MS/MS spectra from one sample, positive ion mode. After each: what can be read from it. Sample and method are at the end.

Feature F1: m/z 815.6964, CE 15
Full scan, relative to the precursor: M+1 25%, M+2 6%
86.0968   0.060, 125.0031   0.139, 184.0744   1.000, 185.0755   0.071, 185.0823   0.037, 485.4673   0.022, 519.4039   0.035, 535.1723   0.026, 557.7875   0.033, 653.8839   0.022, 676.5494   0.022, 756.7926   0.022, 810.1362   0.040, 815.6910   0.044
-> sphingomyelin; SM 42:1;O2; C47H95N2O6P; [M+H]+. Observed at 26.0 min.
Peaks:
815.6910 C47H96N2O6P+ precursor
86.0968 C5H12N+

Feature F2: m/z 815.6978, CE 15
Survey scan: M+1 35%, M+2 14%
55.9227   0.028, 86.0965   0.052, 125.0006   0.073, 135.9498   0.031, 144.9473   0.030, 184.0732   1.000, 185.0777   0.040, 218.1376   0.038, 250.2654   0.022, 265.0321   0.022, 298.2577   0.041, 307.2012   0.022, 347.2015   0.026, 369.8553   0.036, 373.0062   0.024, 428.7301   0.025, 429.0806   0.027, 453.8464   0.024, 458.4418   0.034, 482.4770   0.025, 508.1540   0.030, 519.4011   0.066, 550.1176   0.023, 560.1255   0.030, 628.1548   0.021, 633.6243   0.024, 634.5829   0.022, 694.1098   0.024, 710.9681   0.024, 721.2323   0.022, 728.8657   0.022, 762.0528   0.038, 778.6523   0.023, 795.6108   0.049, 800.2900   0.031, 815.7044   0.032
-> Level 3: SM 42:1;O2 | C47H95N2O6P | [M+H]+. Observed at 26.2 min.
Peaks:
815.7044 C47H96N2O6P+ precursor
125.0006 C2H6O4P+
86.0965 C5H12N+

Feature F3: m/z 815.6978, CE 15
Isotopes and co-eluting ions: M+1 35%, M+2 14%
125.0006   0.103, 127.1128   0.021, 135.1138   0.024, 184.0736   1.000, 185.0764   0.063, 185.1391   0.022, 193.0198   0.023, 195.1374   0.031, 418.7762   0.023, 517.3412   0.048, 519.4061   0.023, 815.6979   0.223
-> sphingomyelin; SM 42:1;O2; C47H95N2O6P; [M+H]+. Observed at 26.2 min.
Peaks:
815.6979 C47H96N2O6P+ precursor
125.0006 C2H6O4P+

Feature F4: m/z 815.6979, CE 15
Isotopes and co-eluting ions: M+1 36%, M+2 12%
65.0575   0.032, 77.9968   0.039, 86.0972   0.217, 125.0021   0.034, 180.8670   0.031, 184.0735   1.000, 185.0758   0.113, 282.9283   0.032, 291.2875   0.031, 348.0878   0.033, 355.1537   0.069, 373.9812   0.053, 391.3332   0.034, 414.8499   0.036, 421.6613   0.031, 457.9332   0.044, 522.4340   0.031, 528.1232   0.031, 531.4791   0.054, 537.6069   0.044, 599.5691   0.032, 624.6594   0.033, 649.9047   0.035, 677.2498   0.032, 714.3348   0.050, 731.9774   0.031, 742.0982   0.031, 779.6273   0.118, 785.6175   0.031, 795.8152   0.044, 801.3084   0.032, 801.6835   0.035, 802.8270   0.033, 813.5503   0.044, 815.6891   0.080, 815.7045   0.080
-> SM 42:1;O2, C47H95N2O6P, [M+H]+; sphingomyelin by its class-specific fragments. Observed at 26.3 min.
Peaks:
815.7045 C47H96N2O6P+ precursor
815.6891 C47H96N2O6P+ precursor
537.6069 C36H77N2+
86.0972 C5H12N+

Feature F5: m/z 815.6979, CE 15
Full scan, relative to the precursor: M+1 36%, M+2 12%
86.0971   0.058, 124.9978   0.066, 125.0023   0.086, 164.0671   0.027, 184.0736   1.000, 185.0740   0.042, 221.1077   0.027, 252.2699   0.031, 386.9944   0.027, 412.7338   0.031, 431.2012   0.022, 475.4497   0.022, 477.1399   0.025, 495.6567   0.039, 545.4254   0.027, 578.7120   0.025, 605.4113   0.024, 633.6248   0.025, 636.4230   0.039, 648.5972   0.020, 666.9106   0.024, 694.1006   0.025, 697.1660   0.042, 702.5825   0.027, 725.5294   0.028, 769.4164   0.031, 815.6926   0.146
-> SM 42:1;O2, C47H95N2O6P, [M+H]+; sphingomyelin by its class-specific fragments. Observed at 26.3 min.
Peaks:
815.6926 C47H96N2O6P+ precursor
86.0971 C5H12N+

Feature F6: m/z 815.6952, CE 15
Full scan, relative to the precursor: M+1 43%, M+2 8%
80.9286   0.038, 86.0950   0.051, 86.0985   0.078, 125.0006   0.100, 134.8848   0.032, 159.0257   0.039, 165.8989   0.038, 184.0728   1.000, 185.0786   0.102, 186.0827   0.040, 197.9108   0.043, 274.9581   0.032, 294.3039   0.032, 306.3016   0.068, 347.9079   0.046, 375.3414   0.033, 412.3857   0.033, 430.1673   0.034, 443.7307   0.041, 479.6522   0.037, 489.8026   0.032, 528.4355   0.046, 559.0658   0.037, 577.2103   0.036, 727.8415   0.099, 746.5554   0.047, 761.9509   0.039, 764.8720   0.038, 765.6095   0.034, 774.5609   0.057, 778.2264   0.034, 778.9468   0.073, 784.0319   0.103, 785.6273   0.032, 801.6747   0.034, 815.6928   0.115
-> SM 42:1;O2, C47H95N2O6P, [M+H]+; sphingomyelin by its class-specific fragments. Observed at 26.7 min.
Peaks:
815.6928 C47H96N2O6P+ precursor
125.0006 C2H6O4P+
86.0950 C5H12N+

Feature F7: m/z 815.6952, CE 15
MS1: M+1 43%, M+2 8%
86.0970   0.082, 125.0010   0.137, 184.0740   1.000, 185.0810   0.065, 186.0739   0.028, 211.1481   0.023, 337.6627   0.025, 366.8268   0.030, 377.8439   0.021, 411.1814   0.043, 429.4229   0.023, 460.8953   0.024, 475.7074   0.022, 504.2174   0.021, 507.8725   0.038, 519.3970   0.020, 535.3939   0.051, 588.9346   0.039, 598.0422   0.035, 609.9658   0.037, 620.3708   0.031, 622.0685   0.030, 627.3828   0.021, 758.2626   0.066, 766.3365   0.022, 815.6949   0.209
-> Level 3: SM 42:1;O2 | C47H95N2O6P | [M+H]+. Observed at 26.7 min.
Peaks:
815.6949 C47H96N2O6P+ precursor
125.0010 C2H6O4P+
86.0970 C5H12N+

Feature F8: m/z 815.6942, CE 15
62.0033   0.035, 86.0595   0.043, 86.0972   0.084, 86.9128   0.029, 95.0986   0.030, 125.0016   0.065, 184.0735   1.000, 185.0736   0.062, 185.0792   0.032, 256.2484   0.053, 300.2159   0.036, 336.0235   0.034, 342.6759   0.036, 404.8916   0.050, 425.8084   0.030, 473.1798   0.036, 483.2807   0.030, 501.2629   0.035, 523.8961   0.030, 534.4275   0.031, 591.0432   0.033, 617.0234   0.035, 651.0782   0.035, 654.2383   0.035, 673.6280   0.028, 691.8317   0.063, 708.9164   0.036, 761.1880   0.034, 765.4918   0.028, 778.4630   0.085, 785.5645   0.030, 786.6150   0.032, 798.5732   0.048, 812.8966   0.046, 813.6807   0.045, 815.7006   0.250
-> SM 42:1;O2, C47H95N2O6P, [M+H]+; sphingomyelin by its class-specific fragments. Observed at 27.0 min.
Peaks:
815.7006 C47H96N2O6P+ precursor
86.0972 C5H12N+
86.0595 C4H8NO+

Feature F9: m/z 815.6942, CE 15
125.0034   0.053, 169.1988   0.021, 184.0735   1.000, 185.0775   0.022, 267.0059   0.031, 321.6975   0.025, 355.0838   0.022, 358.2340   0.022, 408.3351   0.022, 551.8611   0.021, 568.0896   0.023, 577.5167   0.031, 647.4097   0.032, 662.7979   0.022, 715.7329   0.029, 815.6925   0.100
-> Fragments are those of a sphingomyelin. Mass fits SM 42:1;O2, C47H95N2O6P, as [M+H]+. Observed at 27.0 min.

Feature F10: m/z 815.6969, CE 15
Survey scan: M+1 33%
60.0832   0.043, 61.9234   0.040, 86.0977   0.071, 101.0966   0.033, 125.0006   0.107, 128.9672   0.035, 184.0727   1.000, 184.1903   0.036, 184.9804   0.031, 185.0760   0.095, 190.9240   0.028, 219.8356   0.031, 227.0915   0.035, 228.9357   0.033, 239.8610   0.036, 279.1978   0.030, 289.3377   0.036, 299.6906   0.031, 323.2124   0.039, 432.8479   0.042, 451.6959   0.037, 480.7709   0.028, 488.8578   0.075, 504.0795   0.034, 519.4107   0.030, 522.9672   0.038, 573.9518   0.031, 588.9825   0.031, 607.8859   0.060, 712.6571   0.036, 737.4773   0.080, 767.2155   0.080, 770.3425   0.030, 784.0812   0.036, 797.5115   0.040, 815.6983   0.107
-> Level 3: SM 42:1;O2 | C47H95N2O6P | [M+H]+. Sum composition; the individual chains are not resolved. Observed at 27.2 min.
Peaks:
815.6983 C47H96N2O6P+ precursor
184.0727 C5H15NO4P+
125.0006 C2H6O4P+
86.0977 C5H12N+

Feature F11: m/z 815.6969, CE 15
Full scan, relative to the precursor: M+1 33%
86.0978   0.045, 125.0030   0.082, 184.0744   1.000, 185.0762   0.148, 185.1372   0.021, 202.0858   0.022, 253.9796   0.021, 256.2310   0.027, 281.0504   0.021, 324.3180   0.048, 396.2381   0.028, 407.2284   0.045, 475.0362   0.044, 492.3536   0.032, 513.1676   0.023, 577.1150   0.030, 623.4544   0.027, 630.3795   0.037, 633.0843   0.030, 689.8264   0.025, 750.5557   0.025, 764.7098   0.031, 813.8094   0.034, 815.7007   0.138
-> sphingomyelin; SM 42:1;O2; C47H95N2O6P; [M+H]+. Observed at 27.2 min.
Peaks:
815.7007 C47H96N2O6P+ precursor
86.0978 C5H12N+

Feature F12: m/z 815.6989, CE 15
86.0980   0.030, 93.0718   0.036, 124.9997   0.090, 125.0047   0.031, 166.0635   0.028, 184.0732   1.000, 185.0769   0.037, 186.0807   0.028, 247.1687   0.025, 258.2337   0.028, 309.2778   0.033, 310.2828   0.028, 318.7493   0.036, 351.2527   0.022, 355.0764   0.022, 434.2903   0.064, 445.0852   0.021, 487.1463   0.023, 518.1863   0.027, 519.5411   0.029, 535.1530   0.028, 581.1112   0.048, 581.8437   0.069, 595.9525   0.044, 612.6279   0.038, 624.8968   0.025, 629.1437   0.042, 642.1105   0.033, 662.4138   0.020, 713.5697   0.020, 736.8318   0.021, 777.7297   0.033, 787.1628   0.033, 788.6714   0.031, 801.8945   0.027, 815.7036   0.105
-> SM 42:1;O2, C47H95N2O6P, [M+H]+; sphingomyelin by its class-specific fragments. Observed at 27.6 min.
Peaks:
815.7036 C47H96N2O6P+ precursor
124.9997 C2H6O4P+

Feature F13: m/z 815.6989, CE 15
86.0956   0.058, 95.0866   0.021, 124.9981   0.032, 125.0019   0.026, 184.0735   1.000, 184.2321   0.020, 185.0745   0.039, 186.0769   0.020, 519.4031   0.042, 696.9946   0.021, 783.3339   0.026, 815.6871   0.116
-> SM 42:1;O2, C47H95N2O6P, [M+H]+; sphingomyelin by its class-specific fragments. Observed at 27.6 min.
Peaks:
815.6871 C47H96N2O6P+ precursor
86.0956 C5H12N+

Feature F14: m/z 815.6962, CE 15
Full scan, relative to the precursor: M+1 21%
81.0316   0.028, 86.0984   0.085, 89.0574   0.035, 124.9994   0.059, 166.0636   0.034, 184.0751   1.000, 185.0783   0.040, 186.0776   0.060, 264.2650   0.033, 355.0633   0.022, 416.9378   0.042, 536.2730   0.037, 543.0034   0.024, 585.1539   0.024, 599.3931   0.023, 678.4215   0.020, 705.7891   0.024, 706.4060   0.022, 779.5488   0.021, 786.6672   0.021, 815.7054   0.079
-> Fragments are those of a sphingomyelin. Mass fits SM 42:1;O2, C47H95N2O6P, as [M+H]+. Observed at 27.8 min.
Peaks:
815.7054 C47H96N2O6P+ precursor
184.0751 C12H10NO+

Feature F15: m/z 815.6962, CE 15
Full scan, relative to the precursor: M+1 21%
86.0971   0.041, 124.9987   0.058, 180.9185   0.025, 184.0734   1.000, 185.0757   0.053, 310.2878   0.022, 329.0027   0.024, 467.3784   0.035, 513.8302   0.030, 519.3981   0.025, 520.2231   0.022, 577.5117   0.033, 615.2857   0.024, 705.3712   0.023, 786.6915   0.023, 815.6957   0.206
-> sphingomyelin; SM 42:1;O2; C47H95N2O6P; [M+H]+. Observed at 27.8 min.
Peaks:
815.6957 C47H96N2O6P+ precursor
86.0971 C5H12N+

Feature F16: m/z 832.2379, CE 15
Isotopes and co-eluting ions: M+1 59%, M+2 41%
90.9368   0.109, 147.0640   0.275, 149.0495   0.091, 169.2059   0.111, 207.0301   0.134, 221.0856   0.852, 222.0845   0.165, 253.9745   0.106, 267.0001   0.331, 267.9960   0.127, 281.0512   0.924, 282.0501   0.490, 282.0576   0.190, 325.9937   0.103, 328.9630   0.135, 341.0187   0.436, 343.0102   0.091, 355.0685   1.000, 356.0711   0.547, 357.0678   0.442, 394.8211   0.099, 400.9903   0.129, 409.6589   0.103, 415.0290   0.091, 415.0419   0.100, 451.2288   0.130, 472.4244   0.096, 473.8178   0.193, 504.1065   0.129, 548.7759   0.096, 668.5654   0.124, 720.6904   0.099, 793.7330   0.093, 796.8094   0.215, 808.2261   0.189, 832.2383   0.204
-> Not annotated. Observed at 27.9 min.

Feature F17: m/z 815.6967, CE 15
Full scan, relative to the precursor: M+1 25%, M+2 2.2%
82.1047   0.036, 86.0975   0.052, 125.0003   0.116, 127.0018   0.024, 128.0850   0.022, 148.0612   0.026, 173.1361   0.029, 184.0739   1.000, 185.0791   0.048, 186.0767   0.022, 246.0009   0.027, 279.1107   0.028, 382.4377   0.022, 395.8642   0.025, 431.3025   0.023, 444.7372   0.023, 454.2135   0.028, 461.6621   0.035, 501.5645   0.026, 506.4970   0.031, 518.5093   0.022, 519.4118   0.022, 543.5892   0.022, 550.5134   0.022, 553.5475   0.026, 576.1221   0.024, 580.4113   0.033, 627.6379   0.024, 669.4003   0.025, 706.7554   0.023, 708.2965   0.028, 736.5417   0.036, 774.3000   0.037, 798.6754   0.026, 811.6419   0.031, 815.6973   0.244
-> SM 42:1;O2, C47H95N2O6P, [M+H]+; sphingomyelin by its class-specific fragments. Observed at 28.0 min.
Peaks:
815.6973 C47H96N2O6P+ precursor
125.0003 C2H6O4P+
86.0975 C5H12N+

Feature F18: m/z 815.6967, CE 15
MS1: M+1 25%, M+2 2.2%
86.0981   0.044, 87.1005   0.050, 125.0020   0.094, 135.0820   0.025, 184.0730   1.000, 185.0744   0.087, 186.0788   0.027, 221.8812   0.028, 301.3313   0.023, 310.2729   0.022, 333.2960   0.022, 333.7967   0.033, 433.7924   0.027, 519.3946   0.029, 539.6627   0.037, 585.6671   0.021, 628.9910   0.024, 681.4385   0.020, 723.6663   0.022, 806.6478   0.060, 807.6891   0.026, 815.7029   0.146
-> Lipid: SM 42:1;O2 (C47H95N2O6P, [M+H]+). Only the total of carbons and double bonds is known. Observed at 28.0 min.

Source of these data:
Mass spectrometer: Waters SYNAPT G2-S
